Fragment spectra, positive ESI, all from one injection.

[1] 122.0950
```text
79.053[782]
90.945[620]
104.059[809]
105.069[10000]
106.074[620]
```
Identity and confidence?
Ion formula C8H12N+; adduct and structure open. Class: Benzene and substituted derivatives. Estimated probability 1.00. Elutes at 1.4 min.
Peak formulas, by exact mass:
- 79.053: C6H7+
- 105.069: C8H9+

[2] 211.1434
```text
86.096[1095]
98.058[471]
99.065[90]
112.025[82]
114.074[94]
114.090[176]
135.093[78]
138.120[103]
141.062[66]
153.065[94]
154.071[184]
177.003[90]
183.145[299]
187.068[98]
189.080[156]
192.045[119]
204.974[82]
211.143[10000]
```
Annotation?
Ion formula C11H19N2O2+; adduct and structure open. Class: Carboxylic acids and derivatives. Estimated probability 0.95. Elutes at 4.8 min.
Peak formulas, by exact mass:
- 86.096: C5H12N+
- 98.058: C5H8NO+
- 114.090: C6H12NO+
- 135.093: C8H11N2+
- 153.065: C7H9N2O2+
- 211.143: precursor
Ranked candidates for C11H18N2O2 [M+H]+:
- Cyclo(proline-leucine), CC(C)CC1NC(=O)C2CCCN2C1=O, p=0.34
- CCCCC1NC(=O)C2CCCN2C1=O, p=0.06
- not listed, p=0.60

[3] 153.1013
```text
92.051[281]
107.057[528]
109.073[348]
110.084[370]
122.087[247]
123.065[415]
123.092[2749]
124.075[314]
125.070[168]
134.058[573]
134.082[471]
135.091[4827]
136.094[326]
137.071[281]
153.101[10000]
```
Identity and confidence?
C8H13N2O+; most likely C8H12N2O as [M+H]+. No structure assigned. Estimated probability 0.94. Elutes at 0.6 min.
Peak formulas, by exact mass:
- 92.051: C6H6N+
- 123.092: C7H11N2+
- 124.075: C7H10NO+
- 135.091: C8H11N2+
- 137.071: C7H9N2O+
- 153.101: precursor
Ranked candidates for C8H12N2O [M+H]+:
- 2-(3,6-dimethylpyrazin-2-yl)ethanol, Cc1cnc(C)c(CCO)n1, p=0.30
- 2-(5,6-dimethylpyrazin-2-yl)ethanol, Cc1ncc(CCO)nc1C, p=0.07
- Cc1cnc(CCO)c(C)n1 (in silico), p=0.06
- not listed, p=0.57

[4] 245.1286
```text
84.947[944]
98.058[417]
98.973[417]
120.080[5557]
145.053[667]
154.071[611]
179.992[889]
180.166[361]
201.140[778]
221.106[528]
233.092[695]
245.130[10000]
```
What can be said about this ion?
C14H17N2O2+; most likely C14H16N2O2 as [M+H]+. No structure assigned. Estimated probability 0.93. Elutes at 3.5 min.
Peak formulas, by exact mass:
- 120.080: C8H10N+
- 201.140: C13H17N2+
- 245.130: precursor
Ranked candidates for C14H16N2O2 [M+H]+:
- cyclo(L-Phe-D-Pro), O=C1NC(Cc2ccccc2)C(=O)N2CCCC12, p=0.33
- not listed, p=0.67

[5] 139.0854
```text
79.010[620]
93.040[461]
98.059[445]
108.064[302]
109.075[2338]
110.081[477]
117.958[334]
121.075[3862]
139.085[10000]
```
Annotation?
C7H11N2O+; most likely C7H10N2O as [M+H]+. No structure assigned. Estimated probability 0.90. Elutes at 3.4 min.
Peak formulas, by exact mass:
- 98.059: C5H8NO+
- 109.075: C6H9N2+
- 121.075: C7H9N2+
- 139.085: precursor
Ranked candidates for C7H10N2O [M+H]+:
- 2-(3-methylpyrazin-2-yl)ethanol, Cc1nccnc1CCO, p=0.23
- 2-(6-methylpyrazin-2-yl)ethanol, Cc1cncc(CCO)n1, p=0.21
- 2-(5-methylpyrazin-2-yl)ethanol, Cc1cnc(CCO)cn1, p=0.05
- 3-(2-methyl-1H-imidazol-5-yl)prop-2-en-1-ol, Cc1ncc(C=CCO)[nH]1, p=0.03
- not listed, p=0.48

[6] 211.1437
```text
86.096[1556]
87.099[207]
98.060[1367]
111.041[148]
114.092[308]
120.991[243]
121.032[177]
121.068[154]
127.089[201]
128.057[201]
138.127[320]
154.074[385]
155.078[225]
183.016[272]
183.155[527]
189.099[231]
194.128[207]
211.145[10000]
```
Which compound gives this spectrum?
Ion formula C11H19N2O2+; adduct and structure open. Class: Carboxylic acids and derivatives. Estimated probability 0.90. Elutes at 4.2 min.
Peak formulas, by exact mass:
- 86.096: C5H12N+
- 98.060: C5H8NO+
- 114.092: C6H12NO+
- 138.127: C9H16N+
- 211.145: precursor
Ranked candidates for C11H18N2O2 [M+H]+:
- Cyclo(proline-leucine), CC(C)CC1NC(=O)C2CCCN2C1=O, p=0.25
- not listed, p=0.75

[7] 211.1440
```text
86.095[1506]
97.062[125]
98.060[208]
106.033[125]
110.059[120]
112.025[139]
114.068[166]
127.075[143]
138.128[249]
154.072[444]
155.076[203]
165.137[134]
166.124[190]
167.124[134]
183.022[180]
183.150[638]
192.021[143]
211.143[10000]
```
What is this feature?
Ion formula C11H19N2O2+; adduct and structure open. Class: Carboxylic acids and derivatives. Estimated probability 0.99. Elutes at 4.9 min.
Peak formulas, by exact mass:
- 86.095: C5H12N+
- 98.060: C5H8NO+
- 110.059: C6H8NO+
- 127.075: C7H11O2+
- 138.128: C9H16N+
- 165.137: C10H17N2+
- 166.124: C10H16NO+
- 183.150: C10H19N2O+
- 211.143: precursor
Ranked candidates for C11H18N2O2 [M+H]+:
- Cyclo(proline-leucine), CC(C)CC1NC(=O)C2CCCN2C1=O, p=0.25
- CCCCC1NC(=O)C2CCCN2C1=O, p=0.07
- not listed, p=0.68

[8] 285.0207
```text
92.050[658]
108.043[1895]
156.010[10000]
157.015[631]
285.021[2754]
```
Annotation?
C10H9ClN4O2S, seen as [M+H]+; assigned to Sulfachloropyridazine, Nc1ccc(S(=O)(=O)Nc2ccc(Cl)nn2)cc1. Class: Benzene and substituted derivatives. Estimated probability 0.91. Elutes at 2.4 min.
Peak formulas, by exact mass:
- 92.050: C6H6N+ (piece *c1ccc(N)cc1)
- 108.043: C6H6NO+
- 156.010: C6H6NO2S+ (piece *S(=O)(=O)c1ccc(N)cc1)
- 285.021: precursor
Ranked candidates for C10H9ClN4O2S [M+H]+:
- Sulfachloropyridazine, Nc1ccc(S(=O)(=O)Nc2ccc(Cl)nn2)cc1, p=0.91
- Sulfaclozine, Nc1ccc(S(=O)(=O)Nc2cncc(Cl)n2)cc1, p=0.04
- not listed, p=0.05

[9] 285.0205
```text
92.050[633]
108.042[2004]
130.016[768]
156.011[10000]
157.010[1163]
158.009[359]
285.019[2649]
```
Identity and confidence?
C10H9ClN4O2S, seen as [M+H]+; assigned to Sulfachloropyridazine, Nc1ccc(S(=O)(=O)Nc2ccc(Cl)nn2)cc1. Class: Benzene and substituted derivatives. Estimated probability 0.91. Elutes at 2.4 min.
Peak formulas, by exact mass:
- 92.050: C6H6N+ (piece *c1ccc(N)cc1)
- 130.016: C4H5ClN3+ (piece *Nc1ccc(Cl)nn1)
- 156.011: C6H6NO2S+ (piece *S(=O)(=O)c1ccc(N)cc1)
- 285.019: precursor
Ranked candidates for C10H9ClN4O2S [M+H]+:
- Sulfachloropyridazine, Nc1ccc(S(=O)(=O)Nc2ccc(Cl)nn2)cc1, p=0.91
- Sulfaclozine, Nc1ccc(S(=O)(=O)Nc2cncc(Cl)n2)cc1, p=0.04
- not listed, p=0.05

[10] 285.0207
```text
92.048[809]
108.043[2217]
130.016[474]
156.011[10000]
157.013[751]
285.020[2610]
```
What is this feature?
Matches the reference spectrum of Sulfachloropyridazine. Formula C10H9ClN4O2S, ion [M+H]+, structure Nc1ccc(S(=O)(=O)Nc2ccc(Cl)nn2)cc1. Ambiguous: Sulfaclozine (Nc1ccc(S(=O)(=O)Nc2cncc(Cl)n2)cc1) fits too. Belongs to Benzene and substituted derivatives. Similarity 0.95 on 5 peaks. Elutes at 2.5 min.
Peak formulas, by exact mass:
- 92.048: C6H6N+
- 108.043: C6H6NO+
- 130.016: C4H5ClN3+
- 156.011: C6H6NO2S+
- 285.020: precursor

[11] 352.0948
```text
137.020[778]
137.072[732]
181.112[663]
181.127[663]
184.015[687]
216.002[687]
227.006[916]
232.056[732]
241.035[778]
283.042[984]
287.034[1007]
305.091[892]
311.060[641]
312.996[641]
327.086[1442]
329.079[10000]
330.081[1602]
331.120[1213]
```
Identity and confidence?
No annotation. Elutes at 1.0 min.

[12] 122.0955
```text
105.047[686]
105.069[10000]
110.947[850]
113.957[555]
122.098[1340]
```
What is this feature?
Ion formula C8H12N+; adduct and structure open. Class: Benzene and substituted derivatives. Estimated probability 0.99. Elutes at 1.4 min.
Peak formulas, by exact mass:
- 105.069: C8H9+

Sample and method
Acquired on: maXis 4G
Study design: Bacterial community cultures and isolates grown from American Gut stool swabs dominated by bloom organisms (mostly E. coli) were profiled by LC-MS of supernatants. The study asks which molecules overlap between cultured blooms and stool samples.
Run type: blank
Dataset: AMG Bloom Attack
